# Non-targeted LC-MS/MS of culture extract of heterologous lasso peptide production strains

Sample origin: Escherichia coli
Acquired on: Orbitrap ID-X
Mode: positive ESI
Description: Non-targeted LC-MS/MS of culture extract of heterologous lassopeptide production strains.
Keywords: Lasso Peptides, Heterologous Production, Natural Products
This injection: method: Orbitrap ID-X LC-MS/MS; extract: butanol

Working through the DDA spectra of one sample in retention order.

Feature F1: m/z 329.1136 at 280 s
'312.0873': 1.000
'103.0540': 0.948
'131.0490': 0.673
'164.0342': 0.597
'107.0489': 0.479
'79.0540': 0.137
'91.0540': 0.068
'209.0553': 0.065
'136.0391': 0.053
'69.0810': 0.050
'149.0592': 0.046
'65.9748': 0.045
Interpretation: Ion formula probably C17H17N2O5+.
Peak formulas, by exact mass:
- m/z 79.0540 C6H7+
- m/z 91.0540 C7H7+
- m/z 103.0540 C8H7+
- m/z 107.0489 C7H7O+
- m/z 131.0490 C9H7O+
- m/z 136.0391 C7H6NO2+
- m/z 149.0592 C9H9O2+
- m/z 164.0342 C8H6NO3+
- m/z 209.0553 C9H9N2O4+
- m/z 312.0873 C17H14NO5+ (NH3 lost)

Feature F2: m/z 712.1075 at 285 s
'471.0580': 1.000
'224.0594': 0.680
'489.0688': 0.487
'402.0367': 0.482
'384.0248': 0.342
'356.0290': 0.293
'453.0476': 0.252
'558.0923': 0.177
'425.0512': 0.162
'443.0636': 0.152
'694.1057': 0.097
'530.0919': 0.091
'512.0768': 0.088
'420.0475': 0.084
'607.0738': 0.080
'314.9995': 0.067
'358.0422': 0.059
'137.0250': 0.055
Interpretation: Unknown.

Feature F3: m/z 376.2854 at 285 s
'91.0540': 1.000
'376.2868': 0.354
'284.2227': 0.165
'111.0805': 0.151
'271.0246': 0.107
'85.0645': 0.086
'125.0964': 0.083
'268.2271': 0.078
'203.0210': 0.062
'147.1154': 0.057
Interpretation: The ion is C23H38NO3+.
Peak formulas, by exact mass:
- m/z 85.0645 C5H9O+
- m/z 91.0540 C7H7+
- m/z 111.0805 C7H11O+
- m/z 125.0964 C8H13O+
- m/z 268.2271 C16H30NO2+
- m/z 284.2227 C16H30NO3+ (C7H8 lost)
- m/z 376.2868 C23H38NO3+ (precursor)

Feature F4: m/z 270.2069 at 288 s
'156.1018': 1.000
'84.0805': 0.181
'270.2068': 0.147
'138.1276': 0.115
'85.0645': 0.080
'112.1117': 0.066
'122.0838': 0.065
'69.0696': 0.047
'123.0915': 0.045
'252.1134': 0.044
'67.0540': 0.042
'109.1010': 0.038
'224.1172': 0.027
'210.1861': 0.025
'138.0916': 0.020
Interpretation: C15H28NO3+; most likely C15H27NO3 as [M+H]+. No structure assigned.
Peak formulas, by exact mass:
- m/z 67.0540 C5H7+
- m/z 69.0696 C5H9+
- m/z 84.0805 C5H10N+
- m/z 85.0645 C5H9O+
- m/z 112.1117 C7H14N+
- m/z 138.1276 C9H16N+
- m/z 156.1018 C8H14NO2+
- m/z 270.2068 C15H28NO3+ (precursor)

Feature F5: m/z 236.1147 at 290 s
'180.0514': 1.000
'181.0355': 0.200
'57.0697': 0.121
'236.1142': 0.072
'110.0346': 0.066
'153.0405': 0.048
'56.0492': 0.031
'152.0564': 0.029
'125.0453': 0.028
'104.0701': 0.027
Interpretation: C10H14N5O2+; most likely C10H13N5O2 as [M+H]+. No structure assigned.
Peak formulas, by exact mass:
- m/z 57.0697 C4H9+
- m/z 110.0346 C4H4N3O+
- m/z 153.0405 C5H5N4O2+ (C5H9N lost)
- m/z 180.0514 C6H6N5O2+ (C4H8 lost)
- m/z 236.1142 C10H14N5O2+ (precursor)

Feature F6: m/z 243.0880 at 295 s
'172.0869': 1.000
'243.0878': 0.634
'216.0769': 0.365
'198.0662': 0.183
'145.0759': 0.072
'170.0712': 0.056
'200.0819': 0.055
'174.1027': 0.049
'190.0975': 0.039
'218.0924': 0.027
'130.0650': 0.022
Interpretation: lumichrome, C12H10N4O2, [M+H]+, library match (level 2). SMILES c12cc(C)c(C)cc1nc1c(O)nc(O)nc1n2.
Peak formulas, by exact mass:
- m/z 130.0650 C9H8N+
- m/z 145.0759 C9H9N2+ (C3H2N2O2 lost)
- m/z 170.0712 C10H8N3+ (C2H3NO2 lost)
- m/z 172.0869 C10H10N3+ (C2HNO2 lost)
- m/z 198.0662 C11H8N3O+ (CH3NO lost)
- m/z 200.0819 C11H10N3O+ (HNCO lost)
- m/z 216.0769 C11H10N3O2+ (HCN lost)
- m/z 243.0878 C12H11N4O2+ (precursor)

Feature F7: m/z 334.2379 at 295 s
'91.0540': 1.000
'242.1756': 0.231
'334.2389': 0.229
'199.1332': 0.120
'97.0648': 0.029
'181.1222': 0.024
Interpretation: The ion is C20H32NO3+.
Peak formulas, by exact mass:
- m/z 91.0540 C7H7+
- m/z 199.1332 C11H19O3+
- m/z 242.1756 C13H24NO3+ (C7H8 lost)
- m/z 334.2389 C20H32NO3+ (precursor)
Ranked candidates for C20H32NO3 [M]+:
- C[N+](C)(CCCCC(=O)CCCCCC(=O)O)Cc1ccccc1 (in silico) (0.11)
- not listed (0.89)

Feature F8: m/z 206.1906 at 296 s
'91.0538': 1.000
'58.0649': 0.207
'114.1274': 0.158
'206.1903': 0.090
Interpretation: C14H24N+; most likely C14H23N as [M+H]+. No structure assigned.
Peak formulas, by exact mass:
- m/z 58.0649 C3H8N+
- m/z 91.0538 C7H7+
- m/z 114.1274 C7H16N+ (C7H8 lost)
- m/z 206.1903 C14H24N+ (precursor)
Ranked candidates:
- N-benzylheptan-1-amine, CCCCCCCNCc1ccccc1 as [M+H]+ (0.06)
- benzyl-dimethyl-(3-methylbutyl)azanium, CC(C)CC[N+](C)(C)Cc1ccccc1 as [M]+ (0.03)
- Phenylpropylaminopentane, CCCNC(CCC)Cc1ccccc1 as [M+H]+ (0.03)
- not listed (0.88)

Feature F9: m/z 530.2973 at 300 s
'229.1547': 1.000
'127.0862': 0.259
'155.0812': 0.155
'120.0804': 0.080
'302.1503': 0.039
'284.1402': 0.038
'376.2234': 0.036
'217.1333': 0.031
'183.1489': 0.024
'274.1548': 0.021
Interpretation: C27H40N5O6+; most likely C27H39N5O6 as [M+H]+. No structure assigned.
Peak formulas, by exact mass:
- m/z 120.0804 C8H10N+
- m/z 127.0862 C6H11N2O+
- m/z 155.0812 C7H11N2O2+
- m/z 229.1547 C11H21N2O3+
Ranked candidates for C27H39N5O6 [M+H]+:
- CCC(C)C(NC(=O)C1CCCN1C(=O)C(Cc1ccccc1)NC(=O)C1CCCN1C(=O)CN)C(=O)O (0.49)
- CC(C)CC(NC(=O)C1CCCN1C(=O)C(Cc1ccccc1)NC(=O)C1CCCN1C(=O)CN)C(=O)O (0.21)
- not listed (0.30)

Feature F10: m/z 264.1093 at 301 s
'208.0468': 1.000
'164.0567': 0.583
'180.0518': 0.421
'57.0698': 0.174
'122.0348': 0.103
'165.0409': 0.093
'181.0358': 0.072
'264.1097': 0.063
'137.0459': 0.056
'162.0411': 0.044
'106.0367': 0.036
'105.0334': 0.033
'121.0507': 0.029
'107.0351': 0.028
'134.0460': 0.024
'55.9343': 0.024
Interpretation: C11H14N5O3+; most likely C11H13N5O3 as [M+H]+. No structure assigned.
Peak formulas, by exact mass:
- m/z 57.0698 C4H9+
- m/z 122.0348 C5H4N3O+
- m/z 137.0459 C5H5N4O+
- m/z 162.0411 C6H4N5O+
- m/z 164.0567 C6H6N5O+
- m/z 165.0409 C6H5N4O2+ (C5H9NO lost)
- m/z 180.0518 C6H6N5O2+ (C5H8O lost)
- m/z 181.0358 C6H5N4O3+ (C5H9N lost)
- m/z 208.0468 C7H6N5O3+ (C4H8 lost)
- m/z 264.1097 C11H14N5O3+ (precursor)

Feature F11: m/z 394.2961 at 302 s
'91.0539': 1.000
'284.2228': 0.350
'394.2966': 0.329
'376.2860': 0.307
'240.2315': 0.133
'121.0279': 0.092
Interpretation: The ion is C23H40NO4+.
Peak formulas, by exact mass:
- m/z 91.0539 C7H7+
- m/z 121.0279 C7H5O2+
- m/z 240.2315 C15H30NO+
- m/z 394.2966 C23H40NO4+ (precursor)

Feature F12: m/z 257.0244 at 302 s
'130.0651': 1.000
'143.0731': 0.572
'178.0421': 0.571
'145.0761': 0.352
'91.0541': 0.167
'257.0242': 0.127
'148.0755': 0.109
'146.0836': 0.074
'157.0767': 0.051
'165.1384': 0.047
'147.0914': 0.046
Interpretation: Ion formula probably C11H11Cl2N2O+.
Peak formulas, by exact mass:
- m/z 91.0541 C7H7+
- m/z 130.0651 C9H8N+
- m/z 143.0731 C10H9N+•
- m/z 145.0761 C9H9N2+
- m/z 147.0914 C9H11N2+
- m/z 148.0755 C9H10NO+
- m/z 157.0767 C10H9N2+ (CH2Cl2O lost)
- m/z 178.0421 C10H9ClN+ (CH2ClNO lost)
- m/z 257.0242 C11H11Cl2N2O+ (precursor)

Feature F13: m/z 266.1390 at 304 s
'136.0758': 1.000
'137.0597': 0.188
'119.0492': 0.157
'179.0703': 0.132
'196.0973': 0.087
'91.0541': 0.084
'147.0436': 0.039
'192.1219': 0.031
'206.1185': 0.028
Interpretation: Level 3: related to the [M+H]+ ion of Tyr-C4:0, CCCC(=O)NC(Cc1ccc(O)cc1)C(=O)O, with +CH2 (+14.0157 Da). 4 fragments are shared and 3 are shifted. So [M+H]+ of C14H19NO4. Likely change: one more CH2 (methylated form or homolog).
Peak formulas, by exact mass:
- m/z 91.0541 C7H7+
- m/z 119.0492 C8H7O+
- m/z 136.0758 C8H10NO+
- m/z 137.0597 C8H9O2+
- m/z 147.0436 C9H7O2+
- m/z 179.0703 C10H11O3+ (C4H9NO lost)
- m/z 196.0973 C10H14NO3+ (C4H6O lost)

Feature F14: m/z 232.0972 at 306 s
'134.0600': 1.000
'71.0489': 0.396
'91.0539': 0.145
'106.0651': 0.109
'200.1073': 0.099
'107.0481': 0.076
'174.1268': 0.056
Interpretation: The ion is C13H14NO3+.
Peak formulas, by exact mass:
- m/z 71.0489 C4H7O+
- m/z 91.0539 C7H7+
- m/z 106.0651 C7H8N+
- m/z 107.0481 C7H7O+
- m/z 134.0600 C8H8NO+ (C5H6O2 lost)

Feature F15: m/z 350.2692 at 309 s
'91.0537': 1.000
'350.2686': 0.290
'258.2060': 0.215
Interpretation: The ion is C21H36NO3+.
Peak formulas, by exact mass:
- m/z 91.0537 C7H7+
- m/z 258.2060 C14H28NO3+ (C7H8 lost)
- m/z 350.2686 C21H36NO3+ (precursor)

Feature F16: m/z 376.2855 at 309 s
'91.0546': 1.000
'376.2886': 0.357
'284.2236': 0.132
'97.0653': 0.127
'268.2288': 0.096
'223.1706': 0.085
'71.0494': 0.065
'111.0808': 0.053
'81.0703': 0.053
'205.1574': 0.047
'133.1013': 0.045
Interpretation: The ion is C23H38NO3+.
Peak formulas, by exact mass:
- m/z 71.0494 C4H7O+
- m/z 81.0703 C6H9+
- m/z 91.0546 C7H7+
- m/z 97.0653 C6H9O+
- m/z 111.0808 C7H11O+
- m/z 133.1013 C10H13+
- m/z 376.2886 C23H38NO3+ (precursor)

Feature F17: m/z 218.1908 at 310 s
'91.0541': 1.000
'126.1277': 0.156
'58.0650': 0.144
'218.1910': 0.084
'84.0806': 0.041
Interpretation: C15H24N+; most likely C15H24N as [M]+. No structure assigned.
Peak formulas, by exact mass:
- m/z 58.0650 C3H8N+
- m/z 84.0806 C5H10N+
- m/z 91.0541 C7H7+
- m/z 126.1277 C8H16N+ (C7H8 lost)
- m/z 218.1910 C15H24N+ (precursor)
Ranked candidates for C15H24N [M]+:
- C=CCCCC[N+](C)(C)Cc1ccccc1 (in silico) (0.10)
- C[N+]1(Cc2ccccc2)CCCCCCC1 (in silico) (0.03)
- not listed (0.87)

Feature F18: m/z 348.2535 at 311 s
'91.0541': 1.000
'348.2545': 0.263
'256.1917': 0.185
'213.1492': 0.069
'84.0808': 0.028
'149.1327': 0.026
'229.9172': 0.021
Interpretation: C21H34NO3+; most likely C21H34NO3 as [M]+. No structure assigned.
Peak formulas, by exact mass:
- m/z 91.0541 C7H7+
- m/z 213.1492 C12H21O3+
- m/z 348.2545 C21H34NO3+ (precursor)

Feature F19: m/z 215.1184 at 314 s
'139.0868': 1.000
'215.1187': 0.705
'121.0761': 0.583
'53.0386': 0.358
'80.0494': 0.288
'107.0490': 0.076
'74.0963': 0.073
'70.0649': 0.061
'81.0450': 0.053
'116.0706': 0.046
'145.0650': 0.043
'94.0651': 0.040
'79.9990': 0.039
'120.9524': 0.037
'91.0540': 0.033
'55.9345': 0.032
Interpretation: C13H15N2O+; most likely C13H14N2O as [M+H]+. No structure assigned.
Peak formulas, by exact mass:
- m/z 53.0386 C4H5+
- m/z 70.0649 C4H8N+
- m/z 80.0494 C5H6N+
- m/z 81.0450 C4H5N2+
- m/z 107.0490 C7H7O+
- m/z 121.0761 C7H9N2+ (C6H6O lost)
- m/z 139.0868 C7H11N2O+ (C6H4 lost)
- m/z 145.0650 C10H9O+ (C3H6N2 lost)
- m/z 215.1187 C13H15N2O+ (precursor)
Ranked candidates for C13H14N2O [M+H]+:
- 4-[(5,6-dimethylpyrazin-2-yl)methyl]phenol, Cc1ncc(Cc2ccc(O)cc2)nc1C (0.16)
- Cc1cnc(C)c(Cc2ccc(O)cc2)n1 (in silico) (0.04)
- not listed (0.80)

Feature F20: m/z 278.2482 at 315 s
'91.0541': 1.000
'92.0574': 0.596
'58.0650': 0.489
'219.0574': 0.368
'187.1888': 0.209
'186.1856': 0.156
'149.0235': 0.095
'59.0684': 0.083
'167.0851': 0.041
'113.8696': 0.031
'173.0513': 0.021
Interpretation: C18H32NO+; most likely C18H32NO as [M]+. No structure assigned.
Peak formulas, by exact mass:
- m/z 58.0650 C3H8N+
- m/z 91.0541 C7H7+
- m/z 186.1856 C11H24NO+ (C7H8 lost)
Ranked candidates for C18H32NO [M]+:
- C[N+](C)(CCCCCCCCCO)Cc1ccccc1 (in silico) (0.17)
- not listed (0.83)
